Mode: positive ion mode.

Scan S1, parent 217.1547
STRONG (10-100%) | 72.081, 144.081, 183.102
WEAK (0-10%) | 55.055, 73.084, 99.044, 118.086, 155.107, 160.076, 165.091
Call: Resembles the [M+H]+ spectrum of ValylIsoleucine (CCC(C)C(NC(=O)C(N)C(C)C)C(=O)O, m/z 231.1703); the precursor differs by -CH2. (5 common, 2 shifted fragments) So [M+H]+ of C10H20N2O3. The formula is firmer than the structure. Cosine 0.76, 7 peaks. Eluted at 122 s.
Assigned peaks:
55.055 = C4H7+
72.081 = C4H10N+
118.086 = C5H12NO2+ (C5H9NO lost)

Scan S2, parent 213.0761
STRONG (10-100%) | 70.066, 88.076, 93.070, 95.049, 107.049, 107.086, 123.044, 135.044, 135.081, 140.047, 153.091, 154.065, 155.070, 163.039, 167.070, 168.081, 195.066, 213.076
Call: Ion C10H13O5+; neutral C10H12O5, RDBE 5; structure open. Eluted at 123 s.
Assigned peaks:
93.070 = C7H9+
95.049 = C6H7O+
107.049 = C7H7O+
107.086 = C8H11+
123.044 = C7H7O2+ (C3H6O3 lost)
135.044 = C8H7O2+ (C2H6O3 lost)
135.081 = C9H11O+ (CH2O4 lost)
140.047 = C7H8O3+•
155.070 = C8H11O3+ (C2H2O2 lost)
163.039 = C9H7O3+ (CH6O2 lost)
167.070 = C9H11O3+ (CH2O2 lost)
195.066 = C10H11O4+ (H2O lost)
213.076 = C10H13O5+ (precursor)

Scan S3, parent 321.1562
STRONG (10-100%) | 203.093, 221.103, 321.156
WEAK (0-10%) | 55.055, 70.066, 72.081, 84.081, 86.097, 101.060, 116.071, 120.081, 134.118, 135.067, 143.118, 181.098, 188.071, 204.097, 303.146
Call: C15H21N4O4+ fits the precursor and fragments; [M+H]+ of C15H20N4O4. Structure not assigned. Eluted at 131 s.
Assigned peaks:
55.055 = C4H7+
70.066 = C4H8N+
72.081 = C4H10N+
84.081 = C5H10N+
86.097 = C5H12N+
101.060 = C5H9O2+
116.071 = C5H10NO2+
120.081 = C8H10N+
134.118 = C6H16NO2+
135.067 = C6H7N4+
143.118 = C7H15N2O+
181.098 = C9H13N2O2+
188.071 = C11H10NO2+
203.093 = C10H11N4O+
221.103 = C10H13N4O2+
303.146 = C15H19N4O3+ (H2O lost)
321.156 = C15H21N4O4+ (precursor)

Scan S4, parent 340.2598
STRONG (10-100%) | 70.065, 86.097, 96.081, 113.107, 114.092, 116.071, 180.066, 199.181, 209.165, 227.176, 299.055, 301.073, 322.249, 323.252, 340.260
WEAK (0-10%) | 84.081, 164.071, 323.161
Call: Ion formula probably C18H34N3O3+. Eluted at 142 s.
Assigned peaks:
70.065 = C4H8N+
84.081 = C5H10N+
86.097 = C5H12N+
96.081 = C6H10N+
113.107 = C6H13N2+
114.092 = C6H12NO+
116.071 = C5H10NO2+
164.071 = C9H10NO2+
180.066 = C9H10NO3+
199.181 = C11H23N2O+
209.165 = C12H21N2O+
227.176 = C12H23N2O2+
322.249 = C18H32N3O2+ (H2O lost)
340.260 = C18H34N3O3+ (precursor)
Candidates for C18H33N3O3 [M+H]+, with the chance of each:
O=C1CCCCCNC(=O)CCCCCNC(=O)CCCCCN1 38%
not listed 62%

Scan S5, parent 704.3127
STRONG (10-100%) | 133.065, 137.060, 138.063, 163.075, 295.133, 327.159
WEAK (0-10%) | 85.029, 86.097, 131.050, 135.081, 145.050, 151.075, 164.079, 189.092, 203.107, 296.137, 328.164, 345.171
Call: Ion C32H50NO16+, likely [M+NH4]+ of C32H46O16; structure open. Class: Lignan glycosides. Eluted at 161 s.
Assigned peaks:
85.029 = C4H5O2+
131.050 = C9H7O+
133.065 = C9H9O+
135.081 = C9H11O+
137.060 = C8H9O2+
145.050 = C6H9O4+
151.075 = C9H11O2+
163.075 = C10H11O2+
189.092 = C12H13O2+
203.107 = C13H15O2+
295.133 = C19H19O3+
327.159 = C20H23O4+
345.171 = C20H25O5+
Candidates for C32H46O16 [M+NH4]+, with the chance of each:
Secoisolariciresinol diglucoside, COc1cc(CC(COC2OC(CO)C(O)C(O)C2O)C(COC2OC(CO)C(O)C(O)C2O)Cc2ccc(O)c(OC)c2)ccc1O 30%
COc1cc(CC(C)(OC2OC(CO)C(O)C(O)C2O)C(C)(Cc2ccc(O)c(OC)c2)OC2OC(CO)C(O)C(O)C2O)ccc1O 5%
not listed 65%

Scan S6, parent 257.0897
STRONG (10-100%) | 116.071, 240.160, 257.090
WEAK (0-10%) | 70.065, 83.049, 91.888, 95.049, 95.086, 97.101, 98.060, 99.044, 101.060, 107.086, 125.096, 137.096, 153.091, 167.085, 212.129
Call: Composition C12H14N2NaO3+; not identified further. This ion alone may not settle the call. Eluted at 166 s.
Assigned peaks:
70.065 = C4H8N+
83.049 = C5H7O+
95.049 = C6H7O+
95.086 = C7H11+
98.060 = C5H8NO+
99.044 = C5H7O2+
101.060 = C5H9O2+
107.086 = C8H11+
116.071 = C5H10NO2+
125.096 = C8H13O+
137.096 = C9H13O+
153.091 = C9H13O2+
257.090 = C12H14N2NaO3+ (precursor)

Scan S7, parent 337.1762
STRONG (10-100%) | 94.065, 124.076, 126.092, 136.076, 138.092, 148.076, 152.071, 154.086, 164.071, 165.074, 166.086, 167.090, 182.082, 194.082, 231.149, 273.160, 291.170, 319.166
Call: Ion C17H25N2O5+, likely [M+H]+ of C17H24N2O5; structure open. Eluted at 177 s.
Assigned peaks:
94.065 = C6H8N+
124.076 = C7H10NO+
126.092 = C7H12NO+
136.076 = C8H10NO+
138.092 = C8H12NO+
148.076 = C9H10NO+
152.071 = C8H10NO2+
154.086 = C8H12NO2+
164.071 = C9H10NO2+
166.086 = C9H12NO2+
182.082 = C9H12NO3+
194.082 = C10H12NO3+
231.149 = C14H19N2O+
273.160 = C16H21N2O2+ (CH2O2 + H2O lost)
291.170 = C16H23N2O3+ (CH2O2 lost)
319.166 = C17H23N2O4+ (H2O lost)

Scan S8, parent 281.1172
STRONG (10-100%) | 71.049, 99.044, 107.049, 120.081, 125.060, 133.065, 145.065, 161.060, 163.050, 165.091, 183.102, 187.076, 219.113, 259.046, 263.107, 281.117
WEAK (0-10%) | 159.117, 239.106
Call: Formula only (level 4): ion C18H17O3+; adduct uncertain. Eluted at 183 s.
Assigned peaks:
71.049 = C4H7O+
99.044 = C5H7O2+
107.049 = C7H7O+
125.060 = C7H9O2+
133.065 = C9H9O+
145.065 = C10H9O+
161.060 = C10H9O2+
165.091 = C10H13O2+
187.076 = C12H11O2+ (C6H6O lost)
239.106 = C16H15O2+ (C2H2O lost)
263.107 = C18H15O2+ (H2O lost)
281.117 = C18H17O3+ (precursor)

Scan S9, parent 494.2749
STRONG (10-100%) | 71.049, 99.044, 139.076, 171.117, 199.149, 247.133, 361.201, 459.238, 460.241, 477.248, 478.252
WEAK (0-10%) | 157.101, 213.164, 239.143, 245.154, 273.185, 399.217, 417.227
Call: Ion C26H40NO8+, likely [M+NH4]+ of C26H36O8; structure open. Eluted at 192 s.
Assigned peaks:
71.049 = C4H7O+
99.044 = C5H7O2+
139.076 = C8H11O2+
157.101 = C12H13+
171.117 = C13H15+
199.149 = C15H19+
213.164 = C16H21+
239.143 = C17H19O+
245.154 = C16H21O2+
247.133 = C15H19O3+
273.185 = C18H25O2+
361.201 = C21H29O5+
399.217 = C24H31O5+ (C2H9NO3 lost)
417.227 = C24H33O6+ (C2H7NO2 lost)
459.238 = C26H35O7+ (H2O + NH3 lost)
477.248 = C26H37O8+ (NH3 lost)

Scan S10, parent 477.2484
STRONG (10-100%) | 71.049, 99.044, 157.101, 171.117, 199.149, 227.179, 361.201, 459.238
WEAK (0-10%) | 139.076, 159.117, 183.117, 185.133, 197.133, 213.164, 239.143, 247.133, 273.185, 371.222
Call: Composition C26H37O8+; not identified further. Possibly an in-source product of S9. Eluted at 192 s.
Assigned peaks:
71.049 = C4H7O+
99.044 = C5H7O2+
139.076 = C8H11O2+
157.101 = C12H13+
159.117 = C12H15+
171.117 = C13H15+
183.117 = C14H15+
185.133 = C14H17+
197.133 = C15H17+
199.149 = C15H19+
213.164 = C16H21+
227.179 = C17H23+
239.143 = C17H19O+
247.133 = C15H19O3+
273.185 = C18H25O2+
361.201 = C21H29O5+
371.222 = C23H31O4+
459.238 = C26H35O7+ (H2O lost)

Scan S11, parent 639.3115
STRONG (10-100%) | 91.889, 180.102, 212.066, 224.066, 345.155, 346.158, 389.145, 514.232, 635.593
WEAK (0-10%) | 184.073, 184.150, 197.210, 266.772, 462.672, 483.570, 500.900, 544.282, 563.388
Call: No confident match or formula. Eluted at 204 s.

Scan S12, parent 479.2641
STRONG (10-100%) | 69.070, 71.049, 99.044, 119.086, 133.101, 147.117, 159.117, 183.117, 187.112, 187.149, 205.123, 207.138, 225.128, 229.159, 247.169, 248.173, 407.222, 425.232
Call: Composition C26H39O8+; not identified further. Eluted at 213 s.
Assigned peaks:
69.070 = C5H9+
71.049 = C4H7O+
99.044 = C5H7O2+
119.086 = C9H11+
133.101 = C10H13+
147.117 = C11H15+
159.117 = C12H15+
183.117 = C14H15+
187.112 = C13H15O+
187.149 = C14H19+
205.123 = C13H17O2+
207.138 = C13H19O2+
225.128 = C16H17O+
229.159 = C16H21O+
247.169 = C16H23O2+
407.222 = C26H31O4+ (H8O4 lost)
425.232 = C26H33O5+ (3 H2O lost)
